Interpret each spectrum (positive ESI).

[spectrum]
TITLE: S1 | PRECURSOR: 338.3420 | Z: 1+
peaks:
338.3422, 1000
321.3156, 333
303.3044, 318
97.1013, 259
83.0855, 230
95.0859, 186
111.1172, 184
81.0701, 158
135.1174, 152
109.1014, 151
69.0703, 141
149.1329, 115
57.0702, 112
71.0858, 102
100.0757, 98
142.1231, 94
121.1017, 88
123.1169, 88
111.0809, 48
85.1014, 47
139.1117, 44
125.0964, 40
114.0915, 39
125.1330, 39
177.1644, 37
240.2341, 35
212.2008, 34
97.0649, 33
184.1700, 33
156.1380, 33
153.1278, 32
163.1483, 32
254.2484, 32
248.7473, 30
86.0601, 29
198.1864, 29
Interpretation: FA 22:1 amide, C22H43NO, [M+H]+ (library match). Double-bond position and branching are not determined. Compound class: fatty acid amide.
Peak formulas, by exact mass: 338.3422: precursor; 321.3156: C22H41O+ (NH3 lost); 303.3044: C22H39+ (H2O + NH3 lost); 254.2484: C16H32NO+ (C6H12 lost); 212.2008: C13H26NO+; 198.1864: C12H24NO+; 184.1700: C11H22NO+; 177.1644: C13H21+; 163.1483: C12H19+; 156.1380: C9H18NO+; 149.1329: C11H17+; 142.1231: C8H16NO+; 139.1117: C9H15O+; 135.1174: C10H15+; 125.1330: C9H17+; 125.0964: C8H13O+; 123.1169: C9H15+; 121.1017: C9H13+; 114.0915: C6H12NO+; 111.1172: C8H15+; 111.0809: C7H11O+; 109.1014: C8H13+; 100.0757: C5H10NO+; 97.1013: C7H13+; 97.0649: C6H9O+; 95.0859: C7H11+; 86.0601: C4H8NO+; 85.1014: C6H13+; 83.0855: C6H11+; 81.0701: C6H9+; 71.0858: C5H11+; 69.0703: C5H9+; 57.0702: C4H9+

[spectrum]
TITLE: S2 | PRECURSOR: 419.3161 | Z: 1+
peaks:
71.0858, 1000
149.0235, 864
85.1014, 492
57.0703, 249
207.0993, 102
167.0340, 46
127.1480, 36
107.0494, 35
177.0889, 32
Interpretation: Level 4: C26H43O4+.
Peak formulas, by exact mass: 167.0340: C8H7O4+; 149.0235: C8H5O3+; 85.1014: C6H13+; 71.0858: C5H11+; 57.0703: C4H9+

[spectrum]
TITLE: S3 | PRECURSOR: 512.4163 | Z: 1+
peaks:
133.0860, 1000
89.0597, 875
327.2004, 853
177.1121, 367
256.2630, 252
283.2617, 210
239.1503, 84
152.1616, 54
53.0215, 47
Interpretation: Composition C26H58NO8+; not identified further. Class: Organooxygen compounds.
Peak formulas, by exact mass: 256.2630: C16H34NO+; 177.1121: C8H17O4+; 133.0860: C6H13O3+; 89.0597: C4H9O2+

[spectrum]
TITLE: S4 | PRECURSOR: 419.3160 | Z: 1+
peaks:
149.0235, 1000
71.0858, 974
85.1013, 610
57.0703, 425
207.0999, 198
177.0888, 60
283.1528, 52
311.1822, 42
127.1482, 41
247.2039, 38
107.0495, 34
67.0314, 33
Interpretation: Level 4: C26H42O4 | [M+H]+.
Peak formulas, by exact mass: 149.0235: C8H5O3+; 127.1482: C9H19+; 85.1013: C6H13+; 71.0858: C5H11+; 57.0703: C4H9+

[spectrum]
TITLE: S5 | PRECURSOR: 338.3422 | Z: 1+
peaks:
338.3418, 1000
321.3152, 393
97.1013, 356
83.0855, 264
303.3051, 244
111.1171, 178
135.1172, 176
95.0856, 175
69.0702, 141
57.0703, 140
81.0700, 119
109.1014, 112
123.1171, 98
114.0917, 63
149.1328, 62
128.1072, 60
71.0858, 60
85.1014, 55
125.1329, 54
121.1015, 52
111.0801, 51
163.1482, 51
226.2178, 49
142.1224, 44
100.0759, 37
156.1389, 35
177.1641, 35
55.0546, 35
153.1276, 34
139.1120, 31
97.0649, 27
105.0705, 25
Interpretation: Lipid FA 22:1 amide (C22H43NO, [M+H]+), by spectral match. Double-bond position and branching are not determined. Belongs to fatty acid amide. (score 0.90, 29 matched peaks).
Peak formulas, by exact mass: 338.3418: precursor; 321.3152: C22H41O+ (NH3 lost); 303.3051: C22H39+ (H2O + NH3 lost); 226.2178: C14H28NO+; 177.1641: C13H21+; 163.1482: C12H19+; 156.1389: C9H18NO+; 149.1328: C11H17+; 142.1224: C8H16NO+; 139.1120: C9H15O+; 135.1172: C10H15+; 128.1072: C7H14NO+; 125.1329: C9H17+; 123.1171: C9H15+; 121.1015: C9H13+; 114.0917: C6H12NO+; 111.1171: C8H15+; 111.0801: C7H11O+; 109.1014: C8H13+; 100.0759: C5H10NO+; 97.1013: C7H13+; 97.0649: C6H9O+; 95.0856: C7H11+; 85.1014: C6H13+; 83.0855: C6H11+; 81.0700: C6H9+; 71.0858: C5H11+; 69.0702: C5H9+; 57.0703: C4H9+; 55.0546: C4H7+

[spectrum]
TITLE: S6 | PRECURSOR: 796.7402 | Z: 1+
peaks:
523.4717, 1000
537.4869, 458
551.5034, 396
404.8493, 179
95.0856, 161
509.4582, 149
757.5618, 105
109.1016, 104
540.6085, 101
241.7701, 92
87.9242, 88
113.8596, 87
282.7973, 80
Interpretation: triacylglycerol; TG 46:0; C49H94O6; [M+NH4]+. Only the total of carbons and double bonds is known.
Peak formulas, by exact mass: 551.5034: C35H67O4+; 537.4869: C34H65O4+; 523.4717: C33H63O4+; 509.4582: C32H61O4+; 109.1016: C8H13+; 95.0856: C7H11+

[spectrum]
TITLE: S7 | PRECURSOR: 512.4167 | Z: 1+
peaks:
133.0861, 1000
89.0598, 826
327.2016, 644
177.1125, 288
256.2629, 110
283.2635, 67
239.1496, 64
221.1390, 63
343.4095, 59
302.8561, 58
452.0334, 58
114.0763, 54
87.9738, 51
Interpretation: Likely formula C26H54O8 ([M+NH4]+, ion C26H58NO8+). Class: Organooxygen compounds.
Possible structures for C26H54O8 [M+NH4]+ (probability): Dodecylheptaglycol, CCCCCCCCCCCCOCCOCCOCCOCCOCCOCCOCCO 30%; CCCCCCCCCCC(C)OCCOCCOCCOCCOCCOCCOCCO (in silico) 5%; none of these 65%
Peak formulas, by exact mass: 327.2016: C14H31O8+; 256.2629: C16H34NO+; 239.1496: C10H23O6+; 221.1390: C10H21O5+; 177.1125: C8H17O4+; 133.0861: C6H13O3+; 89.0598: C4H9O2+

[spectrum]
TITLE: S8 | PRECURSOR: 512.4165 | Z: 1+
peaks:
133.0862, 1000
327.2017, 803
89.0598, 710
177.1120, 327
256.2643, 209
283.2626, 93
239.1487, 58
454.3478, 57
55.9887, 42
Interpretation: Composition C26H58NO8+; not identified further. Class: Organooxygen compounds.
Peak formulas, by exact mass: 327.2017: C14H31O8+; 256.2643: C16H34NO+; 239.1487: C10H23O6+; 177.1120: C8H17O4+; 133.0862: C6H13O3+; 89.0598: C4H9O2+

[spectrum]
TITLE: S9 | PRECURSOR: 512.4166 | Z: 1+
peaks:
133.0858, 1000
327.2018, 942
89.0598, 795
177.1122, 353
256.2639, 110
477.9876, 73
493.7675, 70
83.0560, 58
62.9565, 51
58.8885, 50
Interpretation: Likely formula C26H54O8 ([M+NH4]+, ion C26H58NO8+). Class: Organooxygen compounds.
Possible structures for C26H54O8 [M+NH4]+ (probability): Dodecylheptaglycol, CCCCCCCCCCCCOCCOCCOCCOCCOCCOCCOCCO 30%; CCCCCCCCCCC(C)OCCOCCOCCOCCOCCOCCOCCO (in silico) 5%; none of these 65%
Peak formulas, by exact mass: 327.2018: C14H31O8+; 256.2639: C16H34NO+; 177.1122: C8H17O4+; 133.0858: C6H13O3+; 89.0598: C4H9O2+

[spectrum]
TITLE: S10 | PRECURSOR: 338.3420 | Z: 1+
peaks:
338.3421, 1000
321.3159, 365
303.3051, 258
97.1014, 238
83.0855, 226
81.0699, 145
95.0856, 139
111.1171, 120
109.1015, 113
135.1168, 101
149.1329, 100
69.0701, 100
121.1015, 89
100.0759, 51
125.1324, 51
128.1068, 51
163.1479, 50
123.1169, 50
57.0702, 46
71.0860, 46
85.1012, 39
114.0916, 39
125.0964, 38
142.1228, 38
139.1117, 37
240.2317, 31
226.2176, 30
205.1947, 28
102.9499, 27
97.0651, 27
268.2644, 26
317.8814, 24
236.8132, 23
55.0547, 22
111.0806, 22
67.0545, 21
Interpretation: [M+H]+ of FA 22:1 amide, C22H43NO; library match, given at the level the spectrum supports. Double-bond position and branching are not determined. Belongs to fatty acid amide. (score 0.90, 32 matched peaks).
Peak formulas, by exact mass: 338.3421: precursor; 321.3159: C22H41O+ (NH3 lost); 303.3051: C22H39+ (H2O + NH3 lost); 268.2644: C17H34NO+ (C5H10 lost); 240.2317: C15H30NO+ (C7H14 lost); 226.2176: C14H28NO+; 163.1479: C12H19+; 149.1329: C11H17+; 142.1228: C8H16NO+; 139.1117: C9H15O+; 135.1168: C10H15+; 128.1068: C7H14NO+; 125.1324: C9H17+; 125.0964: C8H13O+; 123.1169: C9H15+; 121.1015: C9H13+; 114.0916: C6H12NO+; 111.1171: C8H15+; 111.0806: C7H11O+; 109.1015: C8H13+; 100.0759: C5H10NO+; 97.1014: C7H13+; 97.0651: C6H9O+; 95.0856: C7H11+; 85.1012: C6H13+; 83.0855: C6H11+; 81.0699: C6H9+; 71.0860: C5H11+; 69.0701: C5H9+; 67.0545: C5H7+; 57.0702: C4H9+; 55.0547: C4H7+

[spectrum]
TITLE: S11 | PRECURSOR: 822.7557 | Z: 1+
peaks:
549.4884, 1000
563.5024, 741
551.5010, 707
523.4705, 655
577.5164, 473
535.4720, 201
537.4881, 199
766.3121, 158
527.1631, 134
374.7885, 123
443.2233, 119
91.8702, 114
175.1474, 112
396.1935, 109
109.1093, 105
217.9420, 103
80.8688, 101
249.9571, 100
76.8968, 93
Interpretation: triacylglycerol; TG 48:1; C51H96O6; [M+NH4]+.
Peak formulas, by exact mass: 563.5024: C36H67O4+; 549.4884: C35H65O4+; 537.4881: C34H65O4+; 535.4720: C34H63O4+; 175.1474: C13H19+

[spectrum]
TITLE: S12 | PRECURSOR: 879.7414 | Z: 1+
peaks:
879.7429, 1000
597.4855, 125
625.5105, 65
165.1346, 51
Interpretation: Tentative composition C55H100NaO6+.
Peak formulas, by exact mass: 879.7429: precursor; 597.4855: C37H66NaO4+

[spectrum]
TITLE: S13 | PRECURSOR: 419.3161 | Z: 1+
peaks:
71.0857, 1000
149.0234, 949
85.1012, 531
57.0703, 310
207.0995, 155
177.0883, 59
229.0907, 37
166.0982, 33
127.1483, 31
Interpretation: Best formula C26H42O4 as [M+H]+; not identified further.
Peak formulas, by exact mass: 149.0234: C8H5O3+; 85.1012: C6H13+; 71.0857: C5H11+; 57.0703: C4H9+

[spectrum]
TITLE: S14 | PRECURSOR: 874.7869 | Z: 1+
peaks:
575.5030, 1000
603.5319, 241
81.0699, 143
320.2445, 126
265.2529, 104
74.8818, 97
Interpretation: [M+NH4]+ of TG 52:3, C55H100O6 (rule-based lipid annotation). Sum composition; the individual chains are not resolved.
Peak formulas, by exact mass: 575.5030: C37H67O4+; 320.2445: C16H34NO5+; 265.2529: C18H33O+; 81.0699: C6H9+

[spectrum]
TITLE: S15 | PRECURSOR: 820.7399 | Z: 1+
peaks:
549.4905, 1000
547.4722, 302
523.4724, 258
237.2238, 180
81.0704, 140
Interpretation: Lipid: TG 48:2 (C51H94O6, [M+NH4]+).
Peak formulas, by exact mass: 549.4905: C35H65O4+; 547.4722: C35H63O4+; 523.4724: C33H63O4+; 81.0704: C6H9+

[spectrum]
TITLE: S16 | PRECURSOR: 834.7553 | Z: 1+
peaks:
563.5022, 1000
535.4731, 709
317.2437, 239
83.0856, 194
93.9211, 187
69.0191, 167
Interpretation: Likely formula C52H96O6 ([M+NH4]+, ion C52H100NO6+). Class: Glycerolipids.
Peak formulas, by exact mass: 563.5022: C36H67O4+; 535.4731: C34H63O4+; 83.0856: C6H11+

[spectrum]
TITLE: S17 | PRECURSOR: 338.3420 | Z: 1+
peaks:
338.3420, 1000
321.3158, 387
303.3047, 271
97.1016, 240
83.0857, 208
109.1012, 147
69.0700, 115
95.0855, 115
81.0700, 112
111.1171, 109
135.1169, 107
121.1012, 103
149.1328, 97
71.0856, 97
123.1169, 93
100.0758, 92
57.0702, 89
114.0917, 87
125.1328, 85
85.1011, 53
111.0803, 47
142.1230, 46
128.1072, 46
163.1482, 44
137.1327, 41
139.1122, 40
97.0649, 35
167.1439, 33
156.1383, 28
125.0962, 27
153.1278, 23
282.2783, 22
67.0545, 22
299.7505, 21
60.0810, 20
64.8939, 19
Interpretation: FA 22:1 amide, C22H43NO, [M+H]+ (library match). Double-bond position and branching are not determined. Class: fatty acid amide. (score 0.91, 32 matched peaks).
Peak formulas, by exact mass: 338.3420: precursor; 321.3158: C22H41O+ (NH3 lost); 303.3047: C22H39+ (H2O + NH3 lost); 167.1439: C11H19O+; 163.1482: C12H19+; 156.1383: C9H18NO+; 153.1278: C10H17O+; 149.1328: C11H17+; 142.1230: C8H16NO+; 139.1122: C9H15O+; 137.1327: C10H17+; 135.1169: C10H15+; 128.1072: C7H14NO+; 125.1328: C9H17+; 125.0962: C8H13O+; 123.1169: C9H15+; 121.1012: C9H13+; 114.0917: C6H12NO+; 111.1171: C8H15+; 111.0803: C7H11O+; 109.1012: C8H13+; 100.0758: C5H10NO+; 97.1016: C7H13+; 97.0649: C6H9O+; 95.0855: C7H11+; 85.1011: C6H13+; 83.0857: C6H11+; 81.0700: C6H9+; 71.0856: C5H11+; 69.0700: C5H9+; 67.0545: C5H7+; 57.0702: C4H9+

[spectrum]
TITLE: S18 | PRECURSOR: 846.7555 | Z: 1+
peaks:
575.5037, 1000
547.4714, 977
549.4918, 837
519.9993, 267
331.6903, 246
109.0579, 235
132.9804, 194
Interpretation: triacylglycerol; TG 50:3; C53H96O6; [M+NH4]+. Only the total of carbons and double bonds is known.
Peak formulas, by exact mass: 575.5037: C37H67O4+; 547.4714: C35H63O4+

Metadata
Source: Homo sapiens
MS platform: Thermo Q Exactive Orbitrap
Extract: butanol-methanol (1:1)
Method: positive polarity, reversed-phase C18
Material: LNCaP AI cells
Sample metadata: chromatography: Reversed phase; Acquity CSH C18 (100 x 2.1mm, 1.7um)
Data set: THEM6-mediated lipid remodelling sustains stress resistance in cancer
